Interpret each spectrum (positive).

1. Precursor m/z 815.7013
{60.0808, 3.37}
{86.0963, 15.11} <C5H12N+>
{104.1068, 1.54}
{124.9996, 8.81} <C2H6O4P+>
{184.0729, 100.00} <C5H15NO4P+>
{815.7010, 13.27} <C47H96N2O6P+ (precursor)>
Interpretation: Level 3: SM 42:1;O2 | C47H95N2O6P | [M+H]+. RT = 9.4 min Collision energy 32.

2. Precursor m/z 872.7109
{71.0728, 1.55}
{81.0698, 1.08}
{86.0963, 18.73} <C5H12N+>
{96.9635, 1.03}
{98.9841, 1.14}
{104.1069, 1.37}
{124.9995, 11.10} <C2H6O4P+>
{184.0729, 100.00} <C5H15NO4P+>
{872.7117, 33.62} <C50H99NO8P+ (precursor)>
Interpretation: phosphatidylcholine; PC 42:1; C50H98NO8P; [M+H]+. RT = 9.5 min Collision energy 32.

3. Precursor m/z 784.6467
{57.0700, 44.14} <C4H9+>
{67.0541, 16.87} <C5H7+>
{81.0698, 15.70} <C6H9+>
{91.0541, 14.92} <C7H7+>
{95.0854, 14.90} <C7H11+>
{184.0728, 66.46} <C9H12O4+•>
{311.2365, 16.43} <C22H31O+>
{439.3773, 100.00} <C27H51O4+>
{511.3773, 20.95} <C33H51O4+>
{623.5035, 16.09} <C41H67O4+>
Interpretation: The ion is best explained as C49H86NO6+. RT = 9.4 min Collision energy 32.

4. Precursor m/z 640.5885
{57.0700, 22.46} <C4H9+>
{69.0698, 16.93} <C5H9+>
{71.0854, 17.66} <C5H11+>
{81.0697, 17.63} <C6H9+>
{83.0854, 13.72} <C6H11+>
{95.0854, 17.30} <C7H11+>
{97.1010, 12.63} <C7H13+>
{339.2889, 100.00} <C21H39O3+>
{341.3045, 97.75} <C21H41O3+>
{605.5503, 80.86} <C39H73O4+ (H2O + NH3 lost)>
Interpretation: diacylglycerol; DG 18:0_18:1; C39H74O5; [M+NH4]+. RT = 9.4 min Collision energy 32.

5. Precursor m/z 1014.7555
{79.0541, 44.04} <C6H7+>
{81.0698, 33.84} <C6H9+>
{91.0541, 75.15} <C7H7+>
{93.0698, 38.87} <C7H9+>
{105.0697, 38.06} <C8H9+>
{117.0696, 33.69} <C9H9+>
{119.0853, 33.98} <C9H11+>
{131.0852, 43.90} <C10H11+>
{669.4880, 100.00} <C45H65O4+>
{695.5040, 52.15} <C47H67O4+>
Interpretation: Ion formula probably C67H100NO6+. RT = 9.4 min Collision energy 32.

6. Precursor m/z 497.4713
{95.0854, 17.71} <C7H11+>
{109.1011, 13.72} <C8H13+>
{119.0854, 15.77} <C9H11+>
{123.1165, 19.69}
{133.1009, 17.14} <C10H13+>
{145.1010, 15.04} <C11H13+>
{159.1166, 35.01} <C12H15+>
{215.1793, 100.00} <C16H23+>
{309.3151, 13.37} <C21H41O+>
{497.4705, 43.12} <C35H61O+ (precursor)>
Interpretation: Ion formula probably C35H61O+. RT = 9.4 min Collision energy 32.

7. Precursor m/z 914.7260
{67.0541, 93.90} <C5H7+>
{79.0541, 63.62} <C6H7+>
{81.0698, 100.00} <C6H9+>
{91.0541, 67.92} <C7H7+>
{93.0697, 65.09} <C7H9+>
{95.0854, 80.47} <C7H11+>
{105.0697, 43.53} <C8H9+>
{569.4555, 75.29} <C37H61O4+>
{595.4718, 76.37} <C39H63O4+>
{914.7254, 40.99} <C59H96NO6+ (precursor)>
Interpretation: triacylglycerol; TG 56:11; C59H92O6; [M+NH4]+. RT = 9.5 min Collision energy 32.

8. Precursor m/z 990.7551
{79.0541, 31.91} <C6H7+>
{81.0698, 25.90} <C6H9+>
{91.0541, 38.38} <C7H7+>
{93.0698, 30.88} <C7H9+>
{95.0854, 20.41} <C7H11+>
{105.0697, 23.10} <C8H9+>
{119.0853, 18.33} <C9H11+>
{131.0852, 20.40} <C10H11+>
{645.4880, 100.00} <C43H65O4+>
{990.7543, 25.49} <C65H100NO6+ (precursor)>
Interpretation: Likely formula C65H96O6 ([M+NH4]+, ion C65H100NO6+). Class: Glycerolipids. RT = 9.5 min Collision energy 32.

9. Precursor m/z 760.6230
{57.0336, 6.07} <C3H5O+>
{57.0700, 19.15} <C4H9+>
{60.0808, 3.89}
{71.0854, 17.47} <C5H11+>
{85.1011, 10.99} <C6H13+>
{86.0963, 20.20} <C5H12N+>
{124.9996, 11.29} <C2H6O4P+>
{184.0729, 100.00} <C5H15NO4P+>
{619.6039, 64.40} <C41H79O3+>
{620.6066, 4.09}
Interpretation: Composition C43H87NO7P+; not identified further. Class: Glycerophospholipids. RT = 9.3 min Collision energy 32.

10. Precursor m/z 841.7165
{60.0808, 3.42}
{71.0728, 1.07}
{86.0962, 16.06} <C5H12N+>
{104.1068, 1.51}
{124.9995, 9.69} <C2H6O4P+>
{184.0728, 100.00} <C5H15NO4P+>
{841.7159, 14.50} <C49H98N2O6P+ (precursor)>
Interpretation: SM 44:2;O2, C49H97N2O6P, [M+H]+; sphingomyelin by its class-specific fragments. Only the total of carbons and double bonds is known. RT = 9.3 min Collision energy 32.

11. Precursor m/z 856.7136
{60.0808, 4.10} <C3H10N+>
{71.0729, 1.43}
{81.0698, 1.14}
{86.0963, 18.47} <C5H12N+>
{95.0853, 1.10}
{104.1068, 1.93}
{124.9995, 10.58} <C2H6O4P+>
{184.0729, 100.00} <C5H15NO4P+>
{185.0764, 1.00}
{856.7170, 29.52} <C50H99NO7P+ (precursor)>
Interpretation: Lipid: PC O-42:2 (C50H98NO7P, [M+H]+). RT = 9.4 min Collision energy 32.

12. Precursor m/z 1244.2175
{95.0853, 1.87}
{250.2528, 2.66}
{252.2682, 8.48} <C17H34N+>
{264.2682, 100.00} <C18H34N+>
{265.2727, 2.28}
{282.2788, 11.24} <C18H36NO+>
{586.5917, 5.54}
{604.6021, 84.42}
{605.6052, 5.10}
{622.6133, 2.28}
Interpretation: Composition C80H159N2O6+; not identified further. Class: Sphingolipids. RT = 9.4 min Collision energy 32.

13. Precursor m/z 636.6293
{67.0542, 3.90}
{81.0698, 4.26} <C6H9+>
{82.0650, 12.23} <C5H8N+>
{95.0853, 3.80}
{250.2526, 17.74} <C17H32N+>
{252.2683, 9.19} <C17H34N+>
{264.2681, 100.00} <C18H34N+>
{282.2789, 11.46} <C18H36NO+>
{600.6072, 8.03} <C41H78NO+ (2 H2O lost)>
{618.6182, 66.31} <C41H80NO2+ (H2O lost)>
Interpretation: Lipid: Cer 18:1;O2/23:0 (C41H81NO3, [M+H]+). RT = 9.5 min Collision energy 32.

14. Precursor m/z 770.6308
{57.0700, 19.92} <C4H9+>
{67.0542, 15.04} <C5H7+>
{81.0698, 14.92} <C6H9+>
{85.1011, 21.72} <C6H13+>
{91.0541, 14.12} <C7H7+>
{95.0854, 29.81} <C7H11+>
{311.2364, 15.62} <C22H31O+>
{425.3617, 100.00} <C26H49O4+>
{497.3619, 20.25} <C32H49O4+>
{623.5037, 15.38} <C41H67O4+>
Interpretation: triacylglycerol; TG 45:6; C48H80O6; [M+NH4]+. RT = 9.3 min Collision energy 32.

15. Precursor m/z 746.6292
{57.0699, 25.81} <C4H9+>
{67.0542, 22.12} <C5H7+>
{81.0698, 24.84} <C6H9+>
{91.0541, 23.32} <C7H7+>
{95.0854, 29.25} <C7H11+>
{203.1790, 28.27} <C15H23+>
{287.2364, 30.88} <C20H31O+>
{425.3617, 100.00} <C26H49O4+>
{473.3614, 24.89} <C30H49O4+>
{575.5030, 30.18} <C37H67O4+>
Interpretation: Level 3: TG 43:4 | C46H80O6 | [M+NH4]+. RT = 9.4 min Collision energy 32.

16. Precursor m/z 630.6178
{56.0496, 3.17}
{67.0541, 3.48}
{81.0698, 3.48}
{82.0650, 12.22} <C5H8N+>
{95.0853, 2.78}
{252.2682, 9.11} <C17H34N+>
{264.2681, 100.00} <C18H34N+>
{282.2788, 11.77} <C18H36NO+>
{612.6082, 6.70} <C42H78NO+ (H2O lost)>
{630.6181, 47.00} <C42H80NO2+ (precursor)>
Interpretation: Composition C42H80NO2+; not identified further. RT = 9.4 min Collision energy 32.

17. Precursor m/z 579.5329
{57.0700, 24.52} <C4H9+>
{67.0542, 7.57} <C5H7+>
{69.0698, 5.43} <C5H9+>
{71.0854, 19.82} <C5H11+>
{81.0698, 11.52} <C6H9+>
{83.0854, 7.48} <C6H11+>
{85.1011, 11.21} <C6H13+>
{95.0854, 14.26} <C7H11+>
{109.1010, 7.62} <C8H13+>
{579.5336, 100.00} <C37H71O4+ (precursor)>
Interpretation: Composition C37H71O4+; not identified further. RT = 9.4 min Collision energy 32.

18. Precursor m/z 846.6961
{60.0808, 3.97}
{71.0728, 1.55}
{86.0963, 18.66} <C5H12N+>
{104.1068, 1.37}
{124.9995, 11.36} <C2H6O4P+>
{184.0728, 100.00} <C5H15NO4P+>
{184.1119, 1.11}
{264.2683, 3.45}
{828.7452, 1.11}
{846.6959, 31.64} <C48H97NO8P+ (precursor)>
Interpretation: PC 40:0, C48H96NO8P, [M+H]+; phosphatidylcholine by its class-specific fragments. RT = 9.5 min Collision energy 32.

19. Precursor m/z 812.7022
{82.0650, 9.00} <C5H8N+>
{86.0963, 3.73}
{184.0728, 19.46}
{252.2683, 9.42} <C17H34N+>
{264.2682, 100.00} <C18H34N+>
{265.2722, 3.09}
{282.2788, 9.39} <C18H36NO+>
{614.6234, 5.79} <C42H80NO+>
{632.6343, 25.15} <C42H82NO2+>
{794.6873, 25.90} <C48H92NO7+ (H2O lost)>
Interpretation: Head-group and chain ions give hexosylceramide: HexCer 18:1;O2/24:0, C48H93NO8, [M+H]+. RT = 9.4 min Collision energy 32.

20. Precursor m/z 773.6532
{67.0542, 10.32} <C5H7+>
{69.0698, 9.51} <C5H9+>
{81.0698, 10.13} <C6H9+>
{95.0854, 9.61} <C7H11+>
{184.0729, 27.00} <C5H15NO4P+>
{264.2682, 48.85} <C18H34N+>
{392.3878, 23.99} <C26H50NO+>
{614.6233, 49.68} <C42H80NO+>
{632.6346, 100.00} <C42H82NO2+>
{755.6425, 9.81} <C44H88N2O5P+ (H2O lost)>
Interpretation: Composition C44H90N2O6P+; not identified further. Class: Organic phosphoric acids and derivatives. RT = 9.4 min Collision energy 32.

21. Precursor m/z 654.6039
{57.0700, 33.45} <C4H9+>
{60.0444, 43.48}
{69.0698, 22.05} <C5H9+>
{71.0854, 24.30} <C5H11+>
{81.0697, 21.31} <C6H9+>
{95.0853, 27.08} <C7H11+>
{339.2889, 98.14} <C21H39O3+>
{355.3200, 92.68} <C22H43O3+>
{619.5660, 100.00} <C40H75O4+ (H2O + NH3 lost)>
{636.6287, 50.78}
Interpretation: Composition C40H80NO5+; not identified further. RT = 9.5 min Collision energy 32.

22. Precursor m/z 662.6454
{81.0697, 7.36} <C6H9+>
{82.0650, 18.41} <C5H8N+>
{252.2683, 8.30} <C17H34N+>
{262.2526, 40.14} <C18H32N+>
{264.2681, 100.00} <C18H34N+>
{278.2838, 23.73} <C19H36N+>
{282.2787, 11.33} <C18H36NO+>
{341.3041, 8.97} <C21H41O3+>
{626.6240, 13.88} <C43H80NO+ (2 H2O lost)>
{644.6340, 93.90} <C43H82NO2+ (H2O lost)>
Interpretation: Cer 43:2;O2, C43H83NO3, [M+H]+; ceramide by its class-specific fragments. Sum composition; the individual chains are not resolved. RT = 9.5 min Collision energy 32.

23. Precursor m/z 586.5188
{81.0700, 25.00} <C6H9+>
{95.0490, 52.15} <C6H7O+>
{95.0853, 25.83} <C7H11+>
{238.2524, 56.98} <C16H32N+>
{250.2523, 37.18} <C17H32N+>
{264.2680, 24.49} <C18H34N+>
{267.2103, 100.00} <C20H27+>
{285.2206, 35.06} <C20H29O+>
{313.2736, 23.57} <C19H37O3+>
{551.4901, 21.92}
Interpretation: Ion formula probably C38H68NO3+. Another ion of the same compound would help confirm this. RT = 9.3 min Collision energy 32.

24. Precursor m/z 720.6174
{57.0700, 83.74} <C4H9+>
{67.0543, 50.39} <C5H7+>
{69.0698, 52.83} <C5H9+>
{81.0699, 45.12} <C6H9+>
{95.0853, 51.03} <C7H11+>
{184.0725, 100.00} <C9H12O4+•>
{421.3284, 75.93} <C26H45O4+>
{423.3457, 72.75} <C26H47O4+>
{447.3466, 53.32} <C28H47O4+>
{601.5177, 77.44} <C39H69O4+>
Interpretation: Formula only (level 4): ion C44H82NO6+; adduct uncertain. RT = 9.4 min Collision energy 32.

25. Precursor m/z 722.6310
{57.0700, 22.39} <C4H9+>
{67.0542, 24.78} <C5H7+>
{81.0698, 27.59} <C6H9+>
{85.1011, 22.79} <C6H13+>
{95.0854, 44.19} <C7H11+>
{113.0959, 16.65} <C7H13O+>
{263.2369, 12.57} <C18H31O+>
{425.3617, 70.65} <C26H49O4+>
{449.3615, 100.00} <C28H49O4+>
{575.5030, 77.49} <C37H67O4+>
Interpretation: Level 3: TG 41:2 | C44H80O6 | [M+NH4]+. RT = 9.5 min Collision energy 32.

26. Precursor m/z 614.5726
{57.0700, 20.45} <C4H9+>
{71.0854, 16.77} <C5H11+>
{81.0698, 9.60} <C6H9+>
{83.0854, 6.44} <C6H11+>
{85.1010, 10.31} <C6H13+>
{95.0853, 12.51} <C7H11+>
{109.1010, 6.52} <C8H13+>
{313.2733, 35.52} <C19H37O3+>
{341.3045, 34.38} <C21H41O3+>
{579.5339, 100.00} <C37H71O4+ (H2O + NH3 lost)>
Interpretation: diacylglycerol; DG 16:0_18:0; C37H72O5; [M+NH4]+. RT = 9.3 min Collision energy 32.

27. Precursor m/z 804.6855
{60.0808, 3.59}
{71.0728, 1.11}
{86.0962, 18.12} <C5H12N+>
{104.1068, 1.77}
{124.9995, 10.28} <C2H6O4P+>
{184.0728, 100.00} <C5H15NO4P+>
{185.0758, 1.52}
{575.5021, 1.09}
{804.6851, 22.64} <C46H95NO7P+ (precursor)>
Interpretation: Level 3: PC O-38:0 | C46H94NO7P | [M+H]+. RT = 9.5 min Collision energy 32.

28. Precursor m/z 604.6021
{67.0542, 2.86}
{81.0698, 2.79}
{82.0650, 10.89} <C5H8N+>
{95.0854, 2.74}
{250.2526, 3.29}
{252.2683, 8.90} <C17H34N+>
{264.2682, 100.00} <C18H34N+>
{282.2788, 12.57} <C18H36NO+>
{586.5914, 7.05} <C40H76NO+ (H2O lost)>
{604.6019, 48.83} <C40H78NO2+ (precursor)>
Interpretation: Composition C40H78NO2+; not identified further. RT = 9.4 min Collision energy 32.

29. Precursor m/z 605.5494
{57.0700, 16.89} <C4H9+>
{67.0542, 10.97} <C5H7+>
{69.0698, 12.62} <C5H9+>
{71.0854, 12.88} <C5H11+>
{81.0698, 15.77} <C6H9+>
{83.0854, 11.41} <C6H11+>
{95.0854, 18.13} <C7H11+>
{97.1011, 8.50} <C7H13+>
{109.1010, 8.89} <C8H13+>
{605.5496, 100.00} <C39H73O4+ (precursor)>
Interpretation: Likely formula C39H74O5 ([M+H-H2O]+, ion C39H73O4+). Class: Glycerolipids. RT = 9.3 min Collision energy 32.

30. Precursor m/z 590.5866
{67.0541, 3.33}
{81.0698, 3.32}
{82.0650, 12.33} <C5H8N+>
{236.2371, 5.10} <C16H30N+>
{238.2526, 8.75} <C16H32N+>
{250.2525, 100.00} <C17H32N+>
{264.2682, 18.52} <C18H34N+>
{268.2631, 11.94} <C17H34NO+>
{572.5762, 8.19} <C39H74NO+ (H2O lost)>
{590.5864, 61.23} <C39H76NO2+ (precursor)>
Interpretation: Composition C39H76NO2+; not identified further. RT = 9.3 min Collision energy 32.

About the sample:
Organism: Mus musculus
MS platform: Thermo Q Exactive HF hybrid Orbitrap
Sample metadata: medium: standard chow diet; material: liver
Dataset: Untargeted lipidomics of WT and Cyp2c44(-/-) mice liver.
